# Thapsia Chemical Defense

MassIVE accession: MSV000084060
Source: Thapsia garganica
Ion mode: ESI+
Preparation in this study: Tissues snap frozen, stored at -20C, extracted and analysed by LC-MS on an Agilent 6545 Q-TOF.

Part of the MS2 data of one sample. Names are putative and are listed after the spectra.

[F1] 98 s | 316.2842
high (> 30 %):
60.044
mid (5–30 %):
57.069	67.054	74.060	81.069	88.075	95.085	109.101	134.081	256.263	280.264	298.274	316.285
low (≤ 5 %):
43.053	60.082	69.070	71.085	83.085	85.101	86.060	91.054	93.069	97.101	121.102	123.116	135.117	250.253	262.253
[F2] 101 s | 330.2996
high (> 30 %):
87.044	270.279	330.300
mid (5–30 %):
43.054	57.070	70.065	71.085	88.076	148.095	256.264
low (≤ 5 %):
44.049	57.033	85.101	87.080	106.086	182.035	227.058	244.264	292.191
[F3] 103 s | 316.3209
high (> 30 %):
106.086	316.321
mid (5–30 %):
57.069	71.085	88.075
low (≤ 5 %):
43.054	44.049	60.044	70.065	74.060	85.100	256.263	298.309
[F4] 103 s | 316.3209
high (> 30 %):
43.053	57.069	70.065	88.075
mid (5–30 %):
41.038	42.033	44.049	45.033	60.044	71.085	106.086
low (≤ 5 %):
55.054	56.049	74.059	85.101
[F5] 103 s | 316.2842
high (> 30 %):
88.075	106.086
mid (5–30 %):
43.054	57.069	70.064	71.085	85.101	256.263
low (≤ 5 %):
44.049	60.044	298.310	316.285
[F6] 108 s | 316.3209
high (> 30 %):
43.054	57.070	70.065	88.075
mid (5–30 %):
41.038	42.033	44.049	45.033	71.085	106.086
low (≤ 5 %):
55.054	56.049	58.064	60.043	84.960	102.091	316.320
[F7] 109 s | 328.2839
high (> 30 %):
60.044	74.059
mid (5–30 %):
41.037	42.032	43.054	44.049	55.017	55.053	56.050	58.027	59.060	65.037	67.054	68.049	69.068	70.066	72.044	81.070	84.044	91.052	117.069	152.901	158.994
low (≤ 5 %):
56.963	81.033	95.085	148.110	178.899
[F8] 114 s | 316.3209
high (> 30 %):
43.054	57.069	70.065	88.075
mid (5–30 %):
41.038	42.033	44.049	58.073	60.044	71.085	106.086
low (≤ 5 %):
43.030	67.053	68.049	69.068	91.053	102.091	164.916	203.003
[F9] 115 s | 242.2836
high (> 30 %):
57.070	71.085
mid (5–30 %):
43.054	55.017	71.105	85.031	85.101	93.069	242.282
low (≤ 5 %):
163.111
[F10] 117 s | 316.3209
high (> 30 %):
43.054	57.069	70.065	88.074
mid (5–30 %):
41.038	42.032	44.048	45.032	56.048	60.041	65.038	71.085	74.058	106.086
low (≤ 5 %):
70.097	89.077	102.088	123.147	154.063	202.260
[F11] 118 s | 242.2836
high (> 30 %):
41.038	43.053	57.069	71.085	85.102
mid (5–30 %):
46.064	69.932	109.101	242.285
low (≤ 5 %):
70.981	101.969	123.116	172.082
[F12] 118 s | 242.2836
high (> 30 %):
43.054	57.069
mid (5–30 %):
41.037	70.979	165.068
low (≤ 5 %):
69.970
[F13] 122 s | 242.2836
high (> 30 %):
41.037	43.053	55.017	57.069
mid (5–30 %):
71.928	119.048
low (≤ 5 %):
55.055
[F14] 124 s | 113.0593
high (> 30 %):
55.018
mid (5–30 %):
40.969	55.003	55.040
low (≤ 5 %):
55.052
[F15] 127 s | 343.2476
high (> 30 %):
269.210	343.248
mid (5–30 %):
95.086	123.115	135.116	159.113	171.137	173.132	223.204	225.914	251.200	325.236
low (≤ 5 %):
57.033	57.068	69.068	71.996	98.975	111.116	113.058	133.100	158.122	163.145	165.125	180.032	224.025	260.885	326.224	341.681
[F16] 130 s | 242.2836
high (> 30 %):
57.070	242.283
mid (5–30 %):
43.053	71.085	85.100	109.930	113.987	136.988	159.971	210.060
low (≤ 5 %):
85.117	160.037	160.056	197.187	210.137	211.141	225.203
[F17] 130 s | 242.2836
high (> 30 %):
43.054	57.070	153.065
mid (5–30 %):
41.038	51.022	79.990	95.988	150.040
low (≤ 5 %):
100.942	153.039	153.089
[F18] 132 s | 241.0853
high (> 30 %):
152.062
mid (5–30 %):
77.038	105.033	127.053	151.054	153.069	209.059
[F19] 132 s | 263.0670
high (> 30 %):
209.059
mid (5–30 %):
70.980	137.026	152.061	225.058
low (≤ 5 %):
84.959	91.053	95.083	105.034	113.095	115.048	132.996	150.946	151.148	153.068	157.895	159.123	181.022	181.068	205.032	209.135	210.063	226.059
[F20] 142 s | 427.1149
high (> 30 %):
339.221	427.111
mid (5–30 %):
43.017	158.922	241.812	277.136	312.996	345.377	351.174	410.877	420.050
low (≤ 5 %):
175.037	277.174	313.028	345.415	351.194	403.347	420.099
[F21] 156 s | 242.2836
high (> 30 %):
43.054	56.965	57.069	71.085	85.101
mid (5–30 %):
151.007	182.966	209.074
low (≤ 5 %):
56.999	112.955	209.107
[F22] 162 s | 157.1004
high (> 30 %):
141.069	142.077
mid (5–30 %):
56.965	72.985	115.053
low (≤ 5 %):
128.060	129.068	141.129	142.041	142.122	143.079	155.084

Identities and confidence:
F1 (316.2842): Likely formula C18H37NO3 ([M+H]+, ion C18H38NO3+).
F2 (330.2996): Composition C19H40NO3+; not identified further. (p = 0.98).
Candidates for C19H39NO3 [M+H]+, with the chance of each: 0.14 CCCCCCCCCCCCCN(CCO)CCOC(C)=O (in silico); 0.86 something else
F3 (316.3209): Composition C19H42NO2+; not identified further.
F4 (316.3209): Fragments: 88.075 C4H10NO+, 70.065 C4H8N+, 57.069 C4H9+, 43.053 C3H7+. Likely formula C19H41NO2 ([M+H]+, ion C19H42NO2+). Likely class: Organonitrogen compounds. (p = 0.94).
Candidates for C19H41NO2 [M+H]+, with the chance of each: 0.44 2-[2-hydroxyethyl(pentadecyl)amino]ethanol, CCCCCCCCCCCCCCCN(CCO)CCO; 0.04 2-[2-hydroxyethyl(13-methyltetradecyl)amino]ethanol, CC(C)CCCCCCCCCCCCN(CCO)CCO; 0.52 something else
F5 (316.2842): Level 3: related to the [M+H]+ ion of Thr-C14:0, CCCCCCCCCCCCCC(=O)NC(C(=O)O)C(C)O, with +H2 -O (-13.9793 Da). That gives C18H37NO3 ([M+H]+). The link is tentative.
F6 (316.3209): Likely formula C19H41NO2 ([M+H]+, ion C19H42NO2+). Likely class: Organonitrogen compounds. (p = 0.94).
Candidates for C19H41NO2 [M+H]+, with the chance of each: 0.44 2-[2-hydroxyethyl(pentadecyl)amino]ethanol, CCCCCCCCCCCCCCCN(CCO)CCO; 0.04 2-[2-hydroxyethyl(13-methyltetradecyl)amino]ethanol, CC(C)CCCCCCCCCCCCN(CCO)CCO; 0.52 something else
F7 (328.2839): Likely formula C19H37NO3 ([M+H]+, ion C19H38NO3+). (p = 0.93)
F8 (316.3209): Likely formula C19H41NO2 ([M+H]+, ion C19H42NO2+). Likely class: Organonitrogen compounds. (p = 0.94).
Candidates for C19H41NO2 [M+H]+, with the chance of each: 0.44 2-[2-hydroxyethyl(pentadecyl)amino]ethanol, CCCCCCCCCCCCCCCN(CCO)CCO; 0.04 2-[2-hydroxyethyl(13-methyltetradecyl)amino]ethanol, CC(C)CCCCCCCCCCCCN(CCO)CCO; 0.52 something else
F9 (242.2836): Composition C16H36N+; not identified further. Likely class: Organonitrogen compounds.
F10 (316.3209): Likely formula C19H41NO2 ([M+H]+, ion C19H42NO2+). Likely class: Organonitrogen compounds.
Candidates for C19H41NO2 [M+H]+, with the chance of each: 0.44 2-[2-hydroxyethyl(pentadecyl)amino]ethanol, CCCCCCCCCCCCCCCN(CCO)CCO; 0.04 2-[2-hydroxyethyl(13-methyltetradecyl)amino]ethanol, CC(C)CCCCCCCCCCCCN(CCO)CCO; 0.52 something else
F11 (242.2836): Composition C16H36N+; not identified further. Likely class: Organonitrogen compounds. (p = 1.00)
F12 (242.2836): Composition C16H36N+; not identified further. Likely class: Organonitrogen compounds. (p = 1.00)
F13 (242.2836): Fragments: 57.069 C4H9+, 43.053 C3H7+, 41.037 C3H5+. Composition C16H36N+; not identified further. Likely class: Organonitrogen compounds. (p = 1.00)
F14 (113.0593): Composition C6H9O2+; not identified further. (p = 0.91)
F15 (343.2476): Peaks explained: 269.210 C16H29O3+, 223.204 C15H27O+. Tentative composition C19H35O5+. (p = 0.83).
Candidates for C19H34O5 [M+H]+, with the chance of each: 0.15 2-(hydroxymethyl)-1,4-dioxacycloicosane-5,20-dione, O=C1CCCCCCCCCCCCCCC(=O)OC(CO)CO1; 0.10 16-(oxiran-2-ylmethoxy)-16-oxohexadecanoic acid, O=C(O)CCCCCCCCCCCCCCC(=O)OCC1CO1; 0.08 3-hydroxy-1,5-dioxacyclohenicosane-6,21-dione, O=C1CCCCCCCCCCCCCCC(=O)OCC(O)CO1; 0.04 9-(oxiran-2-ylmethoxycarbonyl)pentadecanoic acid, CCCCCCC(CCCCCCCC(=O)O)C(=O)OCC1CO1; 0.63 something else
F16 (242.2836): Composition C16H36N+; not identified further. Likely class: Organonitrogen compounds.
F17 (242.2836): Composition C16H36N+; not identified further. Likely class: Organonitrogen compounds. (p = 1.00)
F18 (241.0853): Fragments: 153.069 C12H9+, 151.054 C12H7+, 105.033 C7H5O+, 77.038 C6H5+. Methyl 2-benzoylbenzoate, C15H12O3, [M+H]+, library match (level 2). SMILES COC(=O)c1ccccc1C(=O)c1ccccc1
F19 (263.0670): Likely formula C15H12O3 ([M+Na]+, ion C15H12NaO3+).
Candidates for C15H12O3 [M+Na]+, with the chance of each: 0.24 Methyl 2-benzoylbenzoate, COC(=O)c1ccccc1C(=O)c1ccccc1; 0.04 3-methoxy-3-phenyl-2-benzofuran-1-one, COC1(c2ccccc2)OC(=O)c2ccccc21; 0.72 something else
F20 (427.1149): Unknown.
F21 (242.2836): Composition C16H36N+; not identified further. Likely class: Organonitrogen compounds. (p = 1.00)
F22 (157.1004): Assigned ions: 141.069 C11H9+, 115.053 C9H7+. Composition C12H13+; not identified further. (p = 1.00)
